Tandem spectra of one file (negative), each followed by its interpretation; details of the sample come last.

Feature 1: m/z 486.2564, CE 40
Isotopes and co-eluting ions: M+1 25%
88.0391(100.0%) C3H6NO2-;96.0077(9.3%) C4H2NO2-;110.0235(11.9%) C5H4NO2-;130.0860(9.0%) C6H12NO2-;153.0294(23.4%) C6H5N2O3-;201.1241(10.1%) C9H17N2O3-;218.2447(7.7%);419.1567(10.3%);451.2195(98.8%) C21H31N4O7- loss of H2O + NH3;468.2456(72.2%) C21H34N5O7- loss of H2O
Result: C21H36N5O8-; most likely C21H37N5O8 as [M-H]-. No structure assigned. Elutes at 334 s.

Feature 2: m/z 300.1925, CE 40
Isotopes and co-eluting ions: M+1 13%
92.9944(9.3%);115.0860(11.5%) C5H11N2O-;116.0705(20.9%) C5H10NO2-;130.0860(44.0%) C6H12NO2-;157.1338(12.9%) C8H17N2O-;170.9859(13.1%);176.9958(11.8%);197.0027(12.3%);256.2027(17.4%) C13H26N3O2- loss of CO2;300.1924(100.0%) C14H26N3O4- precursor
Result: C14H26N3O4-; most likely C14H27N3O4 as [M-H]-. No structure assigned. Elutes at 329 s.

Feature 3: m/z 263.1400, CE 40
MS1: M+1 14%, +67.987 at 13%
91.0542(5.3%) C7H7-;115.0864(50.3%) C5H11N2O-;145.0603(4.2%) C5H9N2O3-;147.0441(12.3%) C9H7O2-;164.0705(9.8%) C9H10NO2- loss of C5H9NO;179.0117(3.5%);194.9868(3.1%);219.1492(3.4%) C13H19N2O- loss of CO2;242.9875(3.6%);263.1399(100.0%) C14H19N2O3- precursor
Result: The ion is C14H19N2O3-. Class: Carboxylic acids and derivatives. Elutes at 327 s.

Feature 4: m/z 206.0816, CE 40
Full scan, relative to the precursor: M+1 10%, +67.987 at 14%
58.0286(19.4%) C2H4NO-;88.0392(100.0%) C3H6NO2-;91.0539(6.4%) C7H7-;92.9945(8.9%);116.9944(14.8%);147.0439(21.3%) C9H7O2- loss of C2H5NO;164.0707(61.5%) C9H10NO2- loss of C2H2O;166.9917(19.6%);186.9985(14.8%);206.0816(48.7%) C11H12NO3- precursor
Result: C11H12NO3-; most likely C11H13NO3 as [M-H]-. No structure assigned. Elutes at 343 s.
Structure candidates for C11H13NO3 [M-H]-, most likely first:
- N-acetylphenylalanine, CC(=O)NC(Cc1ccccc1)C(=O)O 0.32
- none of these 0.68

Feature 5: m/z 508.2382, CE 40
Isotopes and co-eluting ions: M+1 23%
88.0390(12.2%) C3H6NO2-;220.0787(10.2%);276.0953(8.5%) C11H15N3NaO4-;319.1633(17.5%);336.1896(17.6%);362.1697(36.6%);393.2120(18.4%) C19H29N4O5-;473.2039(27.5%);490.2278(100.0%) C21H33N5NaO7- loss of H2O;508.2386(96.3%) C21H35N5NaO8- precursor
Result: C21H35N5NaO8-; most likely C21H37N5O8 as [M+Na-2H]-. No structure assigned. Another ion of the same compound would help confirm this. Elutes at 336 s.

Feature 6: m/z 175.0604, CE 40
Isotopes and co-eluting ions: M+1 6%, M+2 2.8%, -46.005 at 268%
85.0647(38.3%) C5H9O- loss of C2H2O4;113.0595(36.8%) C6H9O2- loss of CH2O3;115.0389(99.4%) C5H7O3- loss of C2H4O2;118.9650(26.4%);131.0702(9.5%) C6H11O3- loss of CO2;146.9601(74.7%);154.9921(7.0%);157.0495(11.5%) C7H9O4- loss of H2O;175.0603(100.0%) C7H11O5- precursor
Result: The ion is C7H11O5-. Elutes at 330 s.

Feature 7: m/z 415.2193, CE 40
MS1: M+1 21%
78.9578(8.1%);96.0078(23.8%) C4H2NO2-;98.0236(16.0%) C4H4NO2-;110.0234(19.9%) C5H4NO2-;130.0861(63.0%) C6H12NO2-;197.1650(16.6%) C11H21N2O-;243.1711(18.0%) C12H23N2O3-;380.1825(100.0%) C18H26N3O6- loss of H2O + NH3;397.2088(58.9%) C18H29N4O6- loss of H2O;415.2171(28.8%) C18H31N4O7- precursor
Result: C18H31N4O7-; most likely C18H32N4O7 as [M-H]-. No structure assigned. Elutes at 337 s.

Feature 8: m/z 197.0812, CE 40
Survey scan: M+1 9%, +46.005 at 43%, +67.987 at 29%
128.9947(9.0%);129.0546(10.0%) C6H9O3- loss of C4H4O;153.0913(100.0%) C9H13O2- loss of CO2;154.0947(4.0%);156.9898(6.4%);176.9962(10.8%);197.0816(7.7%) C10H13O4- precursor
Result: C10H13O4-; most likely C10H14O4 as [M-H]-. No structure assigned. Elutes at 342 s.
Structure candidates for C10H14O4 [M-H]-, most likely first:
- Camphanic acid, CC12CCC(C(=O)O)(OC1=O)C2(C)C 0.22
- none of these 0.78

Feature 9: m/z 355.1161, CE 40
78.9578(14.8%) O3P-;97.0646(12.5%) C6H9O-;110.9839(9.5%) CH4O4P-;125.0960(88.8%) C8H13O-;169.1059(10.9%);187.0970(100.0%) C9H15O4-;187.1152(18.3%);204.9884(10.7%);270.9792(9.3%);355.1148(87.1%) C13H24O9P- precursor
Result: C13H24O9P-; most likely C13H25O9P as [M-H]-. No structure assigned. Class: Glycerophospholipids. Elutes at 338 s.
Structure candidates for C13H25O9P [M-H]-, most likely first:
- COP(=O)(O)OCC(O)COC(=O)CCCCCCCC(=O)O (in silico) 0.07
- COP(=O)(O)OCC(CO)OC(=O)CCCCCCCC(=O)O (in silico) 0.03
- none of these 0.90

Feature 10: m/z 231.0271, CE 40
116.9945(37.2%);119.0490(68.1%) C8H7O-;154.9913(10.4%);163.0390(100.0%) C9H7O3- loss of CHNaO2;166.9904(15.0%);182.9868(40.5%);188.1071(15.2%);190.9908(24.3%);210.9801(41.9%);210.9989(15.8%)
Result: The ion is C10H8NaO5-. Another ion of the same compound would help confirm this. Elutes at 345 s.

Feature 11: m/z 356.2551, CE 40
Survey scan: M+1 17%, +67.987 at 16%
129.1018(7.8%) C6H13N2O-;130.0862(64.6%) C6H12NO2-;197.1649(4.0%) C11H21N2O-;199.1806(15.9%) C11H23N2O-;204.9897(4.0%);220.0549(10.1%);224.8604(3.3%);225.1608(9.7%) C12H21N2O2-;312.2646(11.9%) C17H34N3O2- loss of CO2;356.2552(100.0%) C18H34N3O4- precursor
Result: C18H34N3O4-; most likely C18H35N3O4 as [M-H]-. No structure assigned. Elutes at 343 s.

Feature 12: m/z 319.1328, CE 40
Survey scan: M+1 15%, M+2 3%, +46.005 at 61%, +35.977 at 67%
59.0126(62.5%) C2H3O2-;70.0285(23.3%) C3H4NO-;71.0490(14.0%) C4H7O-;128.0705(31.6%) C6H10NO2-;130.0319(24.3%) C5H8NOS-;146.0811(63.2%) C6H12NO3-;217.1187(15.0%) C9H17N2O4-;259.1113(20.1%) C11H19N2O3S- loss of C2H4O2;277.1224(100.0%) C11H21N2O4S- loss of C2H2O;319.1330(10.0%) C13H23N2O5S- precursor
Result: The ion is C13H23N2O5S-. Elutes at 332 s.

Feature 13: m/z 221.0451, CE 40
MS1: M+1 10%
55.0177(10.9%) C3H3O-;87.9240(12.9%);103.9190(33.7%);104.9945(9.4%);131.0489(9.0%) C9H7O- loss of C2H2O4;132.9581(8.3%);133.0647(100.0%) C9H9O- loss of C2O4;154.9914(25.0%);159.0443(10.3%) C10H7O2- loss of CH2O3;221.0441(17.2%) C11H9O5- precursor
Result: C11H9O5-; most likely C11H10O5 as [M-H]-. No structure assigned. Elutes at 330 s.
Structure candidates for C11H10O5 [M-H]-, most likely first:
- 2-Succinylbenzoate, O=C(O)CCC(=O)c1ccccc1C(=O)O 0.10
- none of these 0.90

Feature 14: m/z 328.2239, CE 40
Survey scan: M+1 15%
115.0864(7.9%) C5H11N2O-;116.0704(64.5%) C5H10NO2-;171.1492(10.0%) C9H19N2O-;183.1494(4.8%) C10H19N2O-;185.1651(11.2%) C10H21N2O-;211.1443(11.7%) C11H19N2O2-;218.2176(11.6%);284.2336(15.5%) C15H30N3O2- loss of CO2;285.1466(16.9%);328.2235(100.0%) C16H30N3O4- precursor
Result: C16H30N3O4-; most likely C16H31N3O4 as [M-H]-. No structure assigned. Class: Polypeptides. Elutes at 331 s.

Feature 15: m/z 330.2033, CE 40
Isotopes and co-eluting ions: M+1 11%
116.0705(42.7%) C5H10NO2-;130.0862(30.1%) C6H12NO2-;155.0813(7.4%) C7H11N2O2-;169.0974(7.2%) C8H13N2O2-;185.1651(36.3%) C10H21N2O-;222.1795(16.1%) C9H24N3O3-;242.1872(16.2%);263.1398(17.3%) C14H19N2O3- loss of CH9NO2;286.1774(33.4%);330.2029(100.0%) C15H28N3O5- precursor
Result: C15H28N3O5-; most likely C15H29N3O5 as [M-H]-. No structure assigned. Elutes at 328 s.
Structure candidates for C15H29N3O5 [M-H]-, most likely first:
- Thr-Leu-Val, CC(C)CC(NC(=O)C(N)C(C)O)C(=O)NC(C(=O)O)C(C)C 0.14
- Thr-Ile-Val, CCC(C)C(NC(=O)C(N)C(C)O)C(=O)NC(C(=O)O)C(C)C 0.13
- none of these 0.73

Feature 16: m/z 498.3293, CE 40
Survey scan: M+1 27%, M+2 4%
115.0865(6.8%) C5H11N2O-;130.0861(36.4%) C6H12NO2-;185.1650(13.0%) C10H21N2O-;211.1440(5.5%) C11H19N2O2-;220.0033(7.5%);228.1711(27.8%) C11H22N3O2-;229.1546(5.9%) C11H21N2O3-;242.1861(13.9%) C12H24N3O2-;349.8994(7.7%);498.3292(100.0%) C24H44N5O6- precursor
Result: C24H44N5O6-; most likely C24H45N5O6 as [M-H]-. No structure assigned. Class: Polypeptides. Elutes at 345 s.

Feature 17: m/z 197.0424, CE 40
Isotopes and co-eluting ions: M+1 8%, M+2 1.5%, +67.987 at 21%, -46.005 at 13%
68.9944(4.8%) CH2NaO2-;128.9946(8.3%);129.0546(100.0%) C6H9O3- loss of CHNaO2;156.9895(5.6%);176.9962(9.5%)
Result: The ion is C7H10NaO5-. Another ion of the same compound would help confirm this. Elutes at 331 s.

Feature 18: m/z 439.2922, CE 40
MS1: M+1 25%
116.0704(17.7%) C5H10NO2-;130.0861(43.9%) C6H12NO2-;171.1012(6.0%) C9H15O3-;185.1651(11.7%) C10H21N2O-;199.1805(6.5%) C11H23N2O-;282.2184(16.3%);296.2321(7.0%) C16H30N3O2-;308.1964(8.0%) C16H26N3O3-;420.9579(15.6%);439.2925(100.0%) C22H39N4O5- precursor
Result: C22H39N4O5-; most likely C22H40N4O5 as [M-H]-. No structure assigned. Elutes at 342 s.

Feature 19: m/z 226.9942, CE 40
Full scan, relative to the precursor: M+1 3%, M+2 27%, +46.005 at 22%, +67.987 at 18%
92.9944(37.9%) C3F3-;116.9946(13.3%) C5F3-;142.9914(97.9%) C4F5- loss of CH2F2O2;162.9977(100.0%) C4HF6- loss of CHFO2;166.9919(24.7%) C3HF6O- loss of C2HFO;178.9923(22.0%) C4HF6O- loss of CHFO;186.9989(31.0%);206.9872(35.9%) C5HF6O2- loss of HF;207.0063(19.3%);226.9939(33.8%) C5H2F7O2- precursor
Result: The ion is C5H2F7O2-. Elutes at 346 s.

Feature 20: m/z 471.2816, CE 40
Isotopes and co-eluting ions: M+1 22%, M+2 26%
101.0709(9.4%) C4H9N2O-;127.0500(18.1%) C5H7N2O2-;128.0339(8.5%) C5H6NO3-;130.0861(34.5%) C6H12NO2-;145.0608(29.0%) C5H9N2O3-;185.1651(12.4%) C10H21N2O-;218.2667(13.3%);298.2501(7.9%);453.2708(19.7%) C22H37N4O6- loss of H2O;471.2816(100.0%) C22H39N4O7- precursor
Result: C22H39N4O7-; most likely C22H40N4O7 as [M-H]-. No structure assigned. Elutes at 345 s.

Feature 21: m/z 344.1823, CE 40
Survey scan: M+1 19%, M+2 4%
109.0155(40.7%) C5H3NO2-•;116.0703(71.7%) C5H10NO2-;129.1021(31.5%) C6H13N2O-;130.0860(34.2%) C6H12NO2-;166.0861(22.9%) C9H12NO2-;196.0606(27.6%) C9H10NO4-;257.1291(25.4%);309.1454(97.7%) C15H21N2O5- loss of H2O + NH3;326.1719(100.0%) C15H24N3O5- loss of H2O;344.1855(47.4%)
Result: C15H26N3O6-; most likely C15H27N3O6 as [M-H]-. No structure assigned. Elutes at 327 s.
Structure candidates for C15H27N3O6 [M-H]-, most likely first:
- Asp-Leu-Val, CC(C)CC(NC(=O)C(N)CC(=O)O)C(=O)NC(C(=O)O)C(C)C 0.08
- Asp-Val-Ile, CCC(C)C(NC(=O)C(NC(=O)C(N)CC(=O)O)C(C)C)C(=O)O 0.07
- Asp-Val-Leu, CC(C)CC(NC(=O)C(NC(=O)C(N)CC(=O)O)C(C)C)C(=O)O 0.06
- Asp-Ile-Val, CCC(C)C(NC(=O)C(N)CC(=O)O)C(=O)NC(C(=O)O)C(C)C 0.04
- none of these 0.75

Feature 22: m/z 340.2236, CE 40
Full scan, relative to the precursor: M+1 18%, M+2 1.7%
129.1022(4.0%) C6H13N2O-;130.0862(33.0%) C6H12NO2-;152.9948(2.9%);155.1180(9.0%) C8H15N2O-;181.1337(3.2%);183.1494(32.5%) C10H19N2O-;209.1288(4.2%) C11H17N2O2-;227.1395(9.8%) C11H19N2O3-;296.2341(3.2%) C16H30N3O2- loss of CO2;340.2239(100.0%) C17H30N3O4- precursor
Result: C17H31N3O4, seen as [M-H]-. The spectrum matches diprotin A, CCC(C)C(N)C(=O)N1CCCC1C(=O)NC(C(=O)O)C(C)CC (MSI level 2). Regioisomers cannot be ruled out by MS2. Elutes at 335 s.

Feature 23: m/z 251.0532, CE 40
116.9945(10.1%);139.0753(56.3%) C8H11O2-;147.0053(5.1%) C6H4NaO3-;182.9867(12.0%);183.0654(100.0%) C9H11O4- loss of CHNaO2;190.9926(4.7%);202.9926(4.3%);210.9817(11.9%);230.9861(16.1%)
Result: The ion is C10H12NaO6-. Another ion of the same compound would help confirm this. Elutes at 345 s.

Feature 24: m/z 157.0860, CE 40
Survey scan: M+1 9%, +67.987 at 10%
89.0231(3.8%) C3H5O3- loss of C5H8;108.9892(1.4%);111.0803(8.5%) C7H11O- loss of CH2O2;113.0594(2.8%) C6H9O2- loss of C2H4O;113.0958(11.2%) C7H13O- loss of CO2;116.9943(7.5%);128.9945(3.6%);137.0011(5.9%);139.0751(3.5%) C8H11O2- loss of H2O;157.0860(100.0%) C8H13O3- precursor
Result: The ion is C8H13O3-. Elutes at 344 s.

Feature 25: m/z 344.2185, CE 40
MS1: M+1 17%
73.0395(12.0%) C2H5N2O-;128.9945(5.5%);130.0861(85.4%) C6H12NO2-;169.0968(12.6%) C8H13N2O2-;197.0020(6.3%);199.1806(37.9%) C11H23N2O-;213.1247(6.3%);256.2023(14.7%) C13H26N3O2- loss of C3H4O3;300.1926(36.1%);344.2184(100.0%) C16H30N3O5- precursor
Result: C16H30N3O5-; most likely C16H31N3O5 as [M-H]-. No structure assigned. Elutes at 335 s.
Structure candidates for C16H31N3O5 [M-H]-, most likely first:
- Thr-Leu-Leu, CC(C)CC(NC(=O)C(CC(C)C)NC(=O)C(N)C(C)O)C(=O)O 0.05
- Thr-Leu-Ile, CCC(C)C(NC(=O)C(CC(C)C)NC(=O)C(N)C(C)O)C(=O)O 0.05
- Thr-Ile-Leu, CCC(C)C(NC(=O)C(N)C(C)O)C(=O)NC(CC(C)C)C(=O)O 0.04
- none of these 0.86

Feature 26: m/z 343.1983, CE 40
98.0236(19.1%) C4H4NO2-;116.0704(45.4%) C5H10NO2-;129.1020(16.7%) C6H13N2O-;130.0861(42.9%) C6H12NO2-;185.1652(18.9%) C10H21N2O-;220.8050(25.3%);226.1187(20.8%) C10H16N3O3-;309.1453(42.1%);326.1720(49.0%) C15H24N3O5- loss of NH3;343.1982(100.0%) C15H27N4O5- precursor
Result: C15H27N4O5-; most likely C15H28N4O5 as [M-H]-. No structure assigned. Elutes at 328 s.

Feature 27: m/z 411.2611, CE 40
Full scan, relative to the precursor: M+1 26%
88.0392(81.0%) C3H6NO2-;129.1024(12.0%) C6H13N2O-;136.1115(4.9%) C9H14N-;157.1336(9.8%) C8H17N2O-;192.1015(5.0%) C11H14NO2-;201.1242(6.5%) C9H17N2O3-;221.0852(6.1%);254.1867(18.9%) C13H24N3O2-;322.2130(20.1%);411.2611(100.0%) C20H35N4O5- precursor
Result: The ion is C20H35N4O5-. Class: Polypeptides. Elutes at 331 s.

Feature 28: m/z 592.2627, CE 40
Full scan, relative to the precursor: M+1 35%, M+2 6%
103.0501(17.7%) C3H7N2O2-;119.0492(17.4%) C8H7O-;130.0861(56.8%) C6H12NO2-;143.1181(11.2%) C7H15N2O-;232.1340(23.5%) C14H18NO2-;240.1713(15.6%);259.1088(10.8%) C14H15N2O3-;339.0985(10.3%) C18H15N2O5-;390.2032(60.9%);592.2621(100.0%) C27H38N5O10- precursor
Result: C27H38N5O10-; most likely C27H39N5O10 as [M-H]-. No structure assigned. Elutes at 326 s.

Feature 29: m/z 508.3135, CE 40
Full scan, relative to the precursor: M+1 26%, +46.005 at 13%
78.9579(4.9%);113.0710(21.2%) C5H9N2O-;114.0547(100.0%) C5H8NO2-;166.0869(5.3%) C9H12NO2-;183.1125(5.3%) C9H15N2O2-;226.1555(34.7%) C11H20N3O2-;351.2382(8.1%) C18H31N4O3-;490.2306(7.5%);508.3140(75.1%) C25H42N5O6- precursor
Result: C25H42N5O6-; most likely C25H43N5O6 as [M-H]-. No structure assigned. Elutes at 340 s.

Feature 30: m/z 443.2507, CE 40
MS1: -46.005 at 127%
74.0234(28.3%) C2H4NO2-;88.0390(20.9%) C3H6NO2-;128.0339(23.4%) C5H6NO3-;129.1021(25.4%) C6H13N2O-;130.0863(44.7%) C6H12NO2-;138.0549(15.4%) C7H8NO2-;228.1712(13.3%) C11H22N3O2-;399.2610(29.2%) C19H35N4O5- loss of CO2;425.2420(24.5%);443.2455(100.0%) C20H35N4O7- precursor
Result: The ion is C20H35N4O7-. Another ion of the same compound would help confirm this. Elutes at 332 s.

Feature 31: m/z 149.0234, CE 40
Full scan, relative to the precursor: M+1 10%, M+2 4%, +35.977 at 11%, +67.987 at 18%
105.0333(42.9%) C7H5O- loss of CO2;120.9894(4.5%);121.0282(100.0%) C7H5O2- loss of CO;122.0320(5.5%);123.0440(9.9%);128.9944(11.6%);149.0233(45.0%) C8H5O3- precursor
Result: The ion is C8H5O3-. Elutes at 339 s.

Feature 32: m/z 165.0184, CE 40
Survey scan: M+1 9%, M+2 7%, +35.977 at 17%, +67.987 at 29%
116.9945(7.6%);121.0284(100.0%) C7H5O2- loss of CO2;144.9896(6.5%);165.0182(20.3%) C8H5O4- precursor
Result: C8H5O4-; most likely C8H6O4 as [M-H]-. No structure assigned. Elutes at 339 s.
Structure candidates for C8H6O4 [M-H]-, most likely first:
- Terephthalic acid, O=C(O)c1ccc(C(=O)O)cc1 0.28
- none of these 0.72

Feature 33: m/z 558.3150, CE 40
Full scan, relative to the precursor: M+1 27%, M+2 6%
116.0705(34.7%) C5H10NO2-;127.0501(5.8%) C5H7N2O2-;128.0341(6.8%) C5H6NO3-;180.1022(40.3%) C10H14NO2-;185.1652(8.0%) C10H21N2O-;186.1240(11.0%) C8H16N3O2-;223.1083(16.7%) C11H15N2O3-;296.1978(9.8%);340.1877(20.2%);558.3149(100.0%) C25H44N5O9- precursor
Result: C25H44N5O9-; most likely C25H45N5O9 as [M-H]-. No structure assigned. Elutes at 342 s.

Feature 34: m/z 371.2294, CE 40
78.9578(20.4%);88.0391(15.1%) C3H6NO2-;129.1019(6.9%) C6H13N2O-;130.0860(67.7%) C6H12NO2-;171.0050(7.1%);171.1015(34.3%) C9H15O3-;180.1020(16.0%) C10H14NO2-;199.1807(18.5%) C11H23N2O-;354.2038(14.8%);371.2296(100.0%) C17H31N4O5- precursor
Result: C17H31N4O5-; most likely C17H32N4O5 as [M-H]-. No structure assigned. Elutes at 335 s.

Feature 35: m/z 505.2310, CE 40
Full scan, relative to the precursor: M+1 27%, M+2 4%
113.0708(11.2%) C5H9N2O-;119.0491(16.6%) C8H7O-;130.0862(58.5%) C6H12NO2-;143.1178(10.4%) C7H15N2O-;232.1339(21.8%) C14H18NO2-;240.1710(18.4%) C12H22N3O2-;259.1086(14.1%) C14H15N2O3-;374.1359(10.2%);390.2034(64.8%);505.2305(100.0%) C24H33N4O8- precursor
Result: C24H33N4O8-; most likely C24H34N4O8 as [M-H]-. No structure assigned. Elutes at 329 s.

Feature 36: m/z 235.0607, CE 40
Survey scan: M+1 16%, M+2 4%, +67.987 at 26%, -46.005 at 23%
87.9240(5.7%);103.9190(10.4%);128.9947(8.3%);158.0363(15.6%) C10H6O2-•;159.0442(100.0%) C10H7O2- loss of C2H4O3;166.9919(15.8%);170.9866(5.9%);194.9873(16.7%);214.9931(18.3%);235.0594(12.9%) C12H11O5- precursor
Result: The ion is C12H11O5-. Elutes at 343 s.

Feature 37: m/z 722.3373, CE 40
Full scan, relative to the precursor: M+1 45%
96.0079(18.2%) C4H2NO2-;113.0343(48.7%) C4H5N2O2-;130.0862(46.1%) C6H12NO2-;208.1085(14.2%);226.1191(53.9%);560.2712(16.5%);590.2828(44.1%);687.3024(17.2%);704.3261(100.0%) C38H44F2N5O6- loss of H2O;722.3373(68.0%) C38H46F2N5O7- precursor
Result: Level 4: C38H47F2N5O7 | [M-H]-. Elutes at 336 s.

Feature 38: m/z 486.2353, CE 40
116.0705(61.3%) C5H10NO2-;129.1026(25.8%) C6H13N2O-;130.0861(29.2%) C6H12NO2-;226.1560(41.0%);327.1668(13.7%);419.1596(17.7%);451.2182(12.2%) C24H29N5O4-•;456.2227(34.7%) C23H30N5O5- loss of CH2O;468.2436(18.5%);486.2332(100.0%) C24H32N5O6- precursor
Result: C24H32N5O6-; most likely C24H33N5O6 as [M-H]-. No structure assigned. Elutes at 331 s.

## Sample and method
Sample origin: Edwardsiella tarda
Acquired on: Agilent 6470A
This injection: medium: M9 minimal medium; time: 5 h; treatment: control (no arginine); strain: ATCC 15947; material: Bacterial cells; chromatography: Normal phase; Agilent ZORBAX Eclipse Plus C18 (100 x 2.1 mm, 3.5 µm)
Title: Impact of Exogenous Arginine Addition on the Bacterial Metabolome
